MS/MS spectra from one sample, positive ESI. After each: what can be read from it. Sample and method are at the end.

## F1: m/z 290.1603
97.0651=14 (C6H9O+ (loss of C7H15NO5));101.0600=26 (C5H9O2+ (loss of C8H15NO4));109.0650=22 (C7H9O+ (loss of C6H15NO5));111.0442=13 (C6H7O2+ (loss of C7H17NO4));123.0804=12;127.0754=34;139.1116=15 (C9H15O+ (loss of C4H9NO5));167.1065=20 (C10H15O2+ (loss of C3H9NO4));169.0858=100;185.1171=15 (C10H17O3+ (loss of C3H7NO3));227.1279=32 (C12H19O4+ (loss of CH5NO2));255.1228=19 (C13H19O5+ (loss of H2O + NH3));273.1333=26 (C13H21O6+ (loss of NH3));290.1595=13 (C13H24NO6+ (precursor))
Interpretation: The ion is C13H24NO6+. Retention time: 4.1 min.

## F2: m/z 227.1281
107.0858=14 (C8H11+ (loss of C4H8O4));109.0650=33 (C7H9O+ (loss of C5H10O3));111.0443=18 (C6H7O2+ (loss of C6H12O2));113.0599=16 (C6H9O2+ (loss of C6H10O2));121.1013=70;123.0805=100;139.1116=16 (C9H15O+ (loss of C3H4O3));149.0961=24 (C10H13O+ (loss of C2H6O3));163.1116=28 (C11H15O+ (loss of CH2O2 + H2O));167.1066=50 (C10H15O2+ (loss of C2H4O2));169.0859=28;191.1064=14 (C12H15O2+ (loss of 2 H2O));209.1171=20 (C12H17O3+ (loss of H2O));227.1273=23 (C12H19O4+ (precursor))
Interpretation: The ion is C12H19O4+. Retention time: 4.1 min.

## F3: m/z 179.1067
95.0857=9 (C7H11+ (loss of C4H4O2));105.0703=3;107.0856=3;109.0650=4 (C7H9O+ (loss of C4H6O));109.1014=6 (C8H13+ (loss of C3H2O2));119.0856=5 (C9H11+ (loss of C2H4O2));121.0650=5 (C8H9O+ (loss of C3H6O));121.1012=3;133.1011=13 (C10H13+ (loss of CH2O2));137.0600=4;137.0959=100;151.1117=6 (C10H15O+ (loss of CO));161.0961=24 (C11H13O+ (loss of H2O));179.1065=83 (C11H15O2+ (precursor))
Interpretation: The ion is C11H15O2+. May be an in-source fragment. Retention time: 4.1 min.

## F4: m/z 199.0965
93.0701=45 (C7H9+ (loss of C3H6O4));95.0857=21 (C7H11+ (loss of C3H4O4));97.0651=53 (C6H9O+ (loss of C4H6O3));111.0443=19 (C6H7O2+ (loss of C4H8O2));111.0807=35 (C7H11O+ (loss of C3H4O3));121.0649=25 (C8H9O+ (loss of C2H6O3));121.1013=19;123.0805=45;125.0025=22;125.0597=17;139.0752=100;141.0544=14 (C7H9O3+ (loss of C3H6O));158.0027=16;181.0858=19 (C10H13O3+ (loss of H2O))
Interpretation: C10H15O4+; most likely C10H14O4 as [M+H]+. No structure assigned. Retention time: 4.1 min.

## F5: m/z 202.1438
107.0858=20 (C8H11+ (loss of C2H9NO3));109.0650=9 (C7H9O+ (loss of C3H11NO2));121.1012=14;125.0961=14;139.1116=11 (C9H15O+ (loss of CH5NO2));143.0703=3;149.0961=22 (C10H13O+ (loss of 2 H2O + NH3));167.1065=100 (C10H15O2+ (loss of H2O + NH3));185.1170=24 (C10H17O3+ (loss of NH3))
Interpretation: C10H20NO3+; most likely C10H16O3 as [M+NH4]+. No structure assigned. Class: Lactones. Retention time: 4.2 min.
Structure candidates for C10H16O3 [M+NH4]+, most likely first: CC(=O)CCCCC1CCC(=O)O1 (in silico): 0.17; CC(=O)CCC1CC(=O)OC1(C)C: 0.03; 6,6-dimethyl-5-(2-oxopropyl)oxan-2-one, CC(=O)CC1CCC(=O)OC1(C)C: 0.03; none of these: 0.77

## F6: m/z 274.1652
101.0600=37 (C5H9O2+ (loss of C8H15NO3));109.0650=13 (C7H9O+ (loss of C6H15NO4));111.0442=30 (C6H7O2+ (loss of C7H17NO3));111.0806=41 (C7H11O+ (loss of C6H13NO4));113.0599=59 (C6H9O2+ (loss of C7H15NO3));151.1117=13 (C10H15O+ (loss of C3H9NO4));169.1222=15 (C10H17O2+ (loss of C3H7NO3));175.1116=16 (C12H15O+ (loss of CH9NO4));193.1221=67 (C12H17O2+ (loss of CH7NO3));211.1328=44 (C12H19O3+ (loss of CH5NO2));221.1173=47 (C13H17O3+ (loss of 2 H2O + NH3));239.1277=100 (C13H19O4+ (loss of H2O + NH3));257.1383=47 (C13H21O5+ (loss of NH3));274.1649=18 (C13H24NO5+ (precursor))
Interpretation: C13H24NO5+; most likely C13H20O5 as [M+NH4]+. No structure assigned. Retention time: 4.2 min.
Structure candidates for C13H20O5 [M+NH4]+, most likely first: CC1CC(C)(C2OC(=O)C(C)C(O)C2C)OC1=O: 0.29; CC(=O)C1(C)CC2(O)CC(C)(C(C)=O)OC2(C)O1: 0.08; none of these: 0.63

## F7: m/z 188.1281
55.0545=6 (C4H7+ (loss of C5H11NO3));69.0699=11 (C5H9+ (loss of C4H9NO3));83.0856=24 (C6H11+ (loss of C3H7NO3));87.0443=3;88.0476=4;93.0701=14 (C7H9+ (loss of C2H9NO3));107.0859=10 (C8H11+ (loss of CH7NO3));110.0681=3;111.0807=100 (C7H11O+ (loss of C2H7NO2));125.0962=98;135.0802=5 (C9H11O+ (loss of 2 H2O + NH3));153.0910=63 (C9H13O2+ (loss of H2O + NH3));170.1173=11 (C9H16NO2+ (loss of H2O));171.1015=29 (C9H15O3+ (loss of NH3))
Interpretation: The ion is C9H18NO3+. Class: Lactones. Retention time: 4.2 min.

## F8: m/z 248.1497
101.0601=52 (C5H9O2+ (loss of C6H13NO3));107.0857=51 (C8H11+ (loss of C3H11NO5));111.0443=100 (C6H7O2+ (loss of C5H15NO3));113.0599=64 (C6H9O2+ (loss of C5H13NO3));125.0961=80;127.0751=50;143.1067=62 (C8H15O2+ (loss of C3H7NO3));153.0909=78 (C9H13O2+ (loss of C2H9NO3));171.0652=52 (C8H11O4+ (loss of C3H11NO));171.1017=74 (C9H15O3+ (loss of C2H7NO2));195.1015=66 (C11H15O3+ (loss of 2 H2O + NH3));199.0963=85 (C10H15O4+ (loss of CH7NO));213.1120=99 (C11H17O4+ (loss of H2O + NH3));231.1228=78 (C11H19O5+ (loss of NH3))
Interpretation: C11H22NO5+; most likely C11H18O5 as [M+NH4]+. No structure assigned. Retention time: 4.2 min.

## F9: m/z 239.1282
89.0599=32 (C4H9O2+ (loss of C9H10O2));101.0601=30 (C5H9O2+ (loss of C8H10O2));111.0443=67 (C6H7O2+ (loss of C7H12O2));111.0806=33 (C7H11O+ (loss of C6H8O3));113.0600=51 (C6H9O2+ (loss of C7H10O2));123.0806=100;137.0960=31;151.1119=30 (C10H15O+ (loss of C3H4O3));175.1116=41 (C12H15O+ (loss of CH2O2 + H2O));179.1067=63 (C11H15O2+ (loss of C2H4O2));181.0857=57 (C10H13O3+ (loss of C3H6O));193.1221=39 (C12H17O2+ (loss of CH2O2));221.1174=44 (C13H17O3+ (loss of H2O));239.1274=60 (C13H19O4+ (precursor))
Interpretation: The ion is C13H19O4+. May be an in-source fragment of F6. Retention time: 4.2 min.

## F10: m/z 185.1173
81.0700=16 (C6H9+ (loss of C4H8O3));84.9598=37;97.0651=16 (C6H9O+ (loss of C4H8O2));107.0858=73 (C8H11+ (loss of C2H6O3));109.0650=54 (C7H9O+ (loss of C3H8O2));111.0443=16 (C6H7O2+ (loss of C4H10O));117.9799=13;121.1013=66;123.1169=14;125.0599=14;125.0961=83;139.1116=39 (C9H15O+ (loss of CH2O2));149.0962=51 (C10H13O+ (loss of 2 H2O));167.1066=100 (C10H15O2+ (loss of H2O))
Interpretation: The ion is C10H17O3+. Retention time: 4.2 min.

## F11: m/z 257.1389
85.0286=62 (C4H5O2+ (loss of C9H16O3));97.0651=64 (C6H9O+ (loss of C7H12O4));101.0601=67 (C5H9O2+ (loss of C8H12O3));111.0443=59 (C6H7O2+ (loss of C7H14O3));111.0807=74 (C7H11O+ (loss of C6H10O4));113.0600=100 (C6H9O2+ (loss of C7H12O3));123.0806=96;139.1116=52 (C9H15O+ (loss of C4H6O4));179.1066=57 (C11H15O2+ (loss of C2H6O3));193.1223=73 (C12H17O2+ (loss of CH2O2 + H2O));211.1330=33 (C12H19O3+ (loss of CH2O2));221.1175=48 (C13H17O3+ (loss of 2 H2O));239.1278=54 (C13H19O4+ (loss of H2O));257.1387=42 (C13H21O5+ (precursor))
Interpretation: The ion is C13H21O5+. Retention time: 4.3 min.

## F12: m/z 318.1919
97.0651=100 (C6H9O+);101.0601=70 (C5H9O2+);109.0650=44 (C7H9O+);111.0443=65 (C6H7O2+);113.0600=58 (C6H9O2+);123.0805=59;169.0860=60;183.1015=44 (C10H15O3+ (loss of C5H13NO3));185.0805=44 (C9H13O4+ (loss of C6H15NO2));199.1328=64 (C11H19O3+ (loss of C4H9NO3));223.1327=41 (C13H19O3+ (loss of C2H9NO3));225.1121=70 (C12H17O4+ (loss of C3H11NO2));265.1436=76 (C15H21O4+ (loss of 2 H2O + NH3));283.1543=88 (C15H23O5+ (loss of H2O + NH3))
Interpretation: The ion is C15H28NO6+. Retention time: 4.3 min.

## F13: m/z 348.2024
97.0651=47 (C6H9O+);99.0444=41 (C5H7O2+);101.0600=33 (C5H9O2+);109.0650=42 (C7H9O+);111.0443=19 (C6H7O2+);111.0806=17 (C7H11O+);113.0601=30 (C6H9O2+);115.0755=23 (C6H11O2+);123.0806=27;127.0756=14;139.0753=14;157.0858=15 (C8H13O3+ (loss of C8H17NO4));169.0859=100;313.1645=18 (C16H25O6+ (loss of H2O + NH3))
Interpretation: C16H30NO7+; most likely C16H26O7 as [M+NH4]+. No structure assigned. Retention time: 4.3 min.

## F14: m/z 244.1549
99.0443=8 (C5H7O2+ (loss of C7H15NO2));107.0858=10 (C8H11+ (loss of C4H11NO4));109.0650=13 (C7H9O+ (loss of C5H13NO3));121.1013=60;123.0805=54;139.1116=17 (C9H15O+ (loss of C3H7NO3));149.0961=43 (C10H13O+ (loss of C2H9NO3));163.1116=11 (C11H15O+ (loss of CH7NO3));167.1066=100 (C10H15O2+ (loss of C2H7NO2));169.0858=13;181.1221=14 (C11H17O2+ (loss of CH5NO2));185.1171=13 (C10H17O3+ (loss of C2H5NO));209.1172=16 (C12H17O3+ (loss of H2O + NH3));227.1279=8 (C12H19O4+ (loss of NH3))
Interpretation: The ion is C12H22NO4+. Retention time: 4.3 min.

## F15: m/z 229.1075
81.0700=18 (C6H9+ (loss of C5H8O5));107.0858=6 (C8H11+ (loss of C3H6O5));109.0650=100 (C7H9O+ (loss of C4H8O4));111.0442=10 (C6H7O2+ (loss of C5H10O3));123.0805=19;123.1168=9;127.0753=5;135.0803=11 (C9H11O+ (loss of C2H6O4));141.0909=5;147.1169=4;165.1273=4;169.0858=48;175.1115=5;193.1221=10
Interpretation: C11H17O5+; most likely C11H16O5 as [M+H]+. No structure assigned. Retention time: 4.4 min.

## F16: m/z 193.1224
85.0649=31 (C5H9O+ (loss of C7H8O));107.0858=18 (C8H11+ (loss of C4H6O2));107.9601=35;109.0650=35 (C7H9O+ (loss of C5H8O));119.0856=11 (C9H11+ (loss of C3H6O2));133.1012=11 (C10H13+ (loss of C2H4O2));134.0681=9;135.0804=100 (C9H11O+ (loss of C3H6O));147.1169=26 (C11H15+ (loss of CH2O2));151.1118=41 (C10H15O+ (loss of C2H2O));151.9499=10;169.9602=10;175.1116=47 (C12H15O+ (loss of H2O));193.1221=40 (C12H17O2+ (precursor))
Interpretation: The ion is C12H17O2+. Retention time: 4.4 min.

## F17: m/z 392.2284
97.0651=100 (C6H9O+);99.0443=92 (C5H7O2+);101.0602=49 (C5H9O2+);109.0650=32 (C7H9O+);111.0807=46 (C7H11O+);113.0599=58 (C6H9O2+);115.0756=37 (C6H11O2+);123.0806=83;139.0755=30;149.0234=82 (C8H5O3+);150.0266=35;153.0912=32 (C9H13O2+);157.0861=29 (C8H13O3+);169.0861=36
Interpretation: C18H34NO8+; most likely C18H30O8 as [M+NH4]+. No structure assigned. Retention time: 4.5 min.

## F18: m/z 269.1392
85.0285=23 (C4H5O2+ (loss of C10H16O3));97.0652=23 (C6H9O+ (loss of C8H12O4));101.0601=23 (C5H9O2+ (loss of C9H12O3));109.0650=37 (C7H9O+ (loss of C7H12O4));121.1014=21;123.0805=70;125.0598=36;163.1117=26 (C11H15O+ (loss of C3H6O4));165.0910=64 (C10H13O2+ (loss of C4H8O3));169.0859=79;191.1066=25 (C12H15O2+ (loss of C2H6O3));209.1170=24 (C12H17O3+ (loss of C2H4O2));251.1277=33 (C14H19O4+ (loss of H2O));269.1370=100 (C14H21O5+ (precursor))
Interpretation: The ion is C14H21O5+. Retention time: 4.5 min.

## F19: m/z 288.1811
101.0601=37 (C5H9O2+ (loss of C9H17NO3));109.0651=62 (C7H9O+ (loss of C7H17NO4));111.0443=55 (C6H7O2+ (loss of C8H19NO3));113.0599=67 (C6H9O2+ (loss of C8H17NO3));123.0805=44;125.0598=40;169.0859=46;183.1016=29 (C10H15O3+ (loss of C4H11NO2));195.1015=55 (C11H15O3+ (loss of C3H11NO2));207.1377=30 (C13H19O2+ (loss of CH7NO3));235.1330=53 (C14H19O3+ (loss of 2 H2O + NH3));253.1434=100 (C14H21O4+ (loss of H2O + NH3));271.1179=31;271.1540=29 (C14H23O5+ (loss of NH3))
Interpretation: C14H26NO5+; most likely C14H22O5 as [M+NH4]+. No structure assigned. Retention time: 4.5 min.

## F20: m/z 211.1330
107.0858=41 (C8H11+ (loss of C4H8O3));109.0650=44 (C7H9O+ (loss of C5H10O2));109.1014=30 (C8H13+ (loss of C4H6O3));123.0805=43;123.1169=25;135.0804=39 (C9H11O+ (loss of C3H8O2));147.1168=40 (C11H15+ (loss of CH2O2 + H2O));151.0755=26 (C9H11O2+ (loss of C3H8O));151.1117=100 (C10H15O+ (loss of C2H4O2));153.0910=21;169.0857=22;175.1116=37 (C12H15O+ (loss of 2 H2O));193.1221=60 (C12H17O2+ (loss of H2O));211.1326=37 (C12H19O3+ (precursor))
Interpretation: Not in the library, but it fragments like Methyl jasmonate (CCC=CCC1C(=O)CCC1CC(=O)OC) offset by -14.0157 = -CH2. That gives C12H18O3 ([M+H]+). The link is tentative. Retention time: 4.5 min.

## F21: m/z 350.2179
59.0494=17 (C3H7O+);81.0699=14 (C6H9+);95.0858=16 (C7H11+);97.0651=80 (C6H9O+);99.0443=25 (C5H7O2+);101.0600=100 (C5H9O2+);109.0650=57 (C7H9O+);111.0442=25 (C6H7O2+);113.0598=20 (C6H9O2+);115.0755=76 (C6H11O2+);123.0805=65;125.0598=37;139.0749=16;169.0858=62
Interpretation: C16H32NO7+; most likely C16H28O7 as [M+NH4]+. No structure assigned. Retention time: 4.5 min.

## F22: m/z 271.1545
85.0285=43 (C4H5O2+ (loss of C10H18O3));95.0858=37 (C7H11+ (loss of C7H12O5));97.0651=65 (C6H9O+ (loss of C8H14O4));101.0601=40 (C5H9O2+ (loss of C9H14O3));109.0650=45 (C7H9O+ (loss of C7H14O4));111.0442=37 (C6H7O2+ (loss of C8H16O3));113.0597=44 (C6H9O2+ (loss of C8H14O3));123.0805=100;125.0596=40;193.1223=41 (C12H17O2+ (loss of C2H6O3));195.1013=36 (C11H15O3+ (loss of C3H8O2));235.1335=36 (C14H19O3+ (loss of 2 H2O));253.1436=53 (C14H21O4+ (loss of H2O));271.1515=49 (C14H23O5+ (precursor))
Interpretation: The ion is C14H23O5+. Retention time: 4.6 min.

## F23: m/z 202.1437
95.0857=4;107.0858=20 (C8H11+ (loss of C2H9NO3));109.0651=9 (C7H9O+ (loss of C3H11NO2));121.1013=21;123.0806=5;123.1169=3;125.0962=17;139.1116=15 (C9H15O+ (loss of CH5NO2));142.1590=5;143.0704=3;149.0961=24 (C10H13O+ (loss of 2 H2O + NH3));167.1066=100 (C10H15O2+ (loss of H2O + NH3));185.1171=24 (C10H17O3+ (loss of NH3));202.1432=3 (C10H20NO3+ (precursor))
Interpretation: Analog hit: gamma-Octanolactone | CCCCC1CCC(=O)O1 | [M+NH4]+ | delta +42.0106 | +C2H2O. Ion C10H20NO3+, neutral C10H16O3. The formula is firmer than the structure. Retention time: 4.6 min.

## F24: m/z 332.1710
99.0443=26 (C5H7O2+);101.0600=34 (C5H9O2+);109.0650=35 (C7H9O+);111.0443=31 (C6H7O2+);123.0805=20;141.0908=22;167.1066=38 (C10H15O2+ (loss of C5H11NO5));169.0858=100;191.1065=23 (C12H15O2+ (loss of C3H11NO5));209.1172=26 (C12H17O3+ (loss of C3H9NO4));227.1278=27 (C12H19O4+ (loss of C3H7NO3));237.1121=21 (C13H17O4+ (loss of C2H9NO3));255.1228=33 (C13H19O5+ (loss of C2H7NO2));315.1447=19 (C15H23O7+ (loss of NH3))
Interpretation: C15H26NO7+; most likely C15H22O7 as [M+NH4]+. No structure assigned. Retention time: 4.6 min.

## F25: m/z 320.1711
95.0858=12 (C7H11+);97.0651=100 (C6H9O+);99.0443=18 (C5H7O2+);101.0600=36 (C5H9O2+);109.0651=24 (C7H9O+);111.0443=16 (C6H7O2+);111.0806=12 (C7H11O+);113.0599=43 (C6H9O2+);115.0756=41 (C6H11O2+);123.0805=24;125.0598=32;143.0705=12 (C7H11O3+ (loss of C7H15NO4));169.0856=19;183.1013=13 (C10H15O3+ (loss of C4H11NO4))
Interpretation: C14H26NO7+; most likely C14H22O7 as [M+NH4]+. No structure assigned. Retention time: 4.6 min.

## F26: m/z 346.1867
97.0650=55 (C6H9O+);101.0598=46 (C5H9O2+);109.0650=57 (C7H9O+);111.0442=33 (C6H7O2+);113.0599=45 (C6H9O2+);123.0805=90;125.0597=57;165.0910=90 (C10H13O2+ (loss of C6H15NO5));169.0858=100;185.0807=35 (C9H13O4+ (loss of C7H15NO3));251.1273=40 (C14H19O4+ (loss of C2H9NO3));269.1383=75 (C14H21O5+ (loss of C2H7NO2));311.1488=55 (C16H23O6+ (loss of H2O + NH3));329.1603=41 (C16H25O7+ (loss of NH3))
Interpretation: The ion is C16H28NO7+. Retention time: 4.6 min.

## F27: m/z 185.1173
84.9598=60;97.0651=29 (C6H9O+ (loss of C4H8O2));99.0807=30 (C6H11O+ (loss of C4H6O2));107.0858=77 (C8H11+ (loss of C2H6O3));109.0651=60 (C7H9O+ (loss of C3H8O2));111.0443=22 (C6H7O2+ (loss of C4H10O));117.9799=24;121.1013=85;125.0599=31;125.0961=90;127.0754=22;139.1117=53 (C9H15O+ (loss of CH2O2));149.0962=52 (C10H13O+ (loss of 2 H2O));167.1066=100 (C10H15O2+ (loss of H2O))
Interpretation: The ion is C10H17O3+. Retention time: 4.7 min.

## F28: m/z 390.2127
97.0652=40 (C6H9O+);99.0444=21 (C5H7O2+);101.0601=24 (C5H9O2+);109.0650=46 (C7H9O+);111.0443=19 (C6H7O2+);111.0807=23 (C7H11O+);113.0599=27 (C6H9O2+);121.1013=12;123.0805=39;141.0910=12;153.0907=13 (C9H13O2+);169.0859=100;171.1017=13 (C9H15O3+);355.1750=16 (C18H27O7+ (loss of H2O + NH3))
Interpretation: The ion is C18H32NO8+. Retention time: 4.7 min.

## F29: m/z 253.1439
97.0652=22 (C6H9O+ (loss of C8H12O3));111.0807=31 (C7H11O+ (loss of C7H10O3));113.0598=23 (C6H9O2+ (loss of C8H12O2));115.0754=27 (C6H11O2+ (loss of C8H10O2));123.0805=50;125.0597=60;135.0803=32 (C9H11O+ (loss of C5H10O3));137.0595=30 (C8H9O2+ (loss of C6H12O2));153.0909=56 (C9H13O2+ (loss of C5H8O2));175.1117=35 (C12H15O+ (loss of C2H6O3));193.1222=48 (C12H17O2+ (loss of C2H4O2));195.1012=100 (C11H15O3+ (loss of C3H6O));235.1330=52 (C14H19O3+ (loss of H2O));253.1420=96 (C14H21O4+ (precursor))
Interpretation: The ion is C14H21O4+. Retention time: 4.7 min.

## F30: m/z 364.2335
55.0545=15 (C4H7+);59.0493=13 (C3H7O+);95.0857=20 (C7H11+);97.0651=79 (C6H9O+);99.0444=100 (C5H7O2+);101.0601=44 (C5H9O2+);109.0652=21 (C7H9O+);111.0808=19 (C7H11O+);113.0600=76 (C6H9O2+);115.0755=24 (C6H11O2+);123.0805=41;125.0598=14;157.0859=12 (C8H13O3+);169.0855=17
Interpretation: C17H34NO7+; most likely C17H30O7 as [M+NH4]+. No structure assigned. Retention time: 4.7 min.

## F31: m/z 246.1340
81.0700=8 (C6H9+ (loss of C5H11NO5));109.0650=79 (C7H9O+ (loss of C4H11NO4));111.0442=7 (C6H7O2+ (loss of C5H13NO3));123.0805=14;123.1169=4;127.0754=6;135.0804=5 (C9H11O+ (loss of C2H9NO4));141.0908=5;169.0858=100;187.0962=8 (C9H15O4+ (loss of C2H5NO));193.1221=15;211.1328=9;229.1073=20 (C11H17O5+ (loss of NH3));229.1425=7
Interpretation: C11H20NO5+; most likely C11H16O5 as [M+NH4]+. No structure assigned. Retention time: 4.7 min.

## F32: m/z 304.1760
97.0651=40 (C6H9O+);99.0444=22 (C5H7O2+);101.0600=33 (C5H9O2+);109.0651=47 (C7H9O+ (loss of C7H17NO5));111.0443=24 (C6H7O2+ (loss of C8H19NO4));111.0807=21 (C7H11O+ (loss of C7H15NO5));113.0600=24 (C6H9O2+ (loss of C8H17NO4));121.1013=26;123.0806=51;127.0753=31;167.1067=31 (C10H15O2+ (loss of C4H11NO4));169.0858=100;209.1172=24 (C12H17O3+ (loss of C2H9NO3));269.1392=34 (C14H21O5+ (loss of H2O + NH3))
Interpretation: The ion is C14H26NO6+. Retention time: 4.8 min.

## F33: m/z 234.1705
95.0857=12 (C7H11+ (loss of C4H13NO4));97.0651=100 (C6H9O+ (loss of C5H15NO3));99.0807=89 (C6H11O+ (loss of C5H13NO3));101.0601=44 (C5H9O2+ (loss of C6H15NO2));107.9603=22;109.1015=13 (C8H13+ (loss of C3H11NO4));111.0444=13 (C6H7O2+ (loss of C5H17NO2));111.0806=33 (C7H11O+ (loss of C4H13NO3));139.0753=34;151.9501=18;157.0861=51 (C8H13O3+ (loss of C3H11NO));171.1014=23 (C9H15O3+ (loss of C2H9NO));199.0963=23;217.1070=21
Interpretation: C11H24NO4+; most likely C11H20O4 as [M+NH4]+. No structure assigned. Retention time: 4.8 min.

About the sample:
Source given for the study: environmental samples
Acquired on: Q Exactive
Sample metadata: material: surface seawater dissolved organic matter; method: positive mode, MS2 DDA, Q Exactive; extract: solid phase extraction (PPL); setting: pier surface seawater
Dataset: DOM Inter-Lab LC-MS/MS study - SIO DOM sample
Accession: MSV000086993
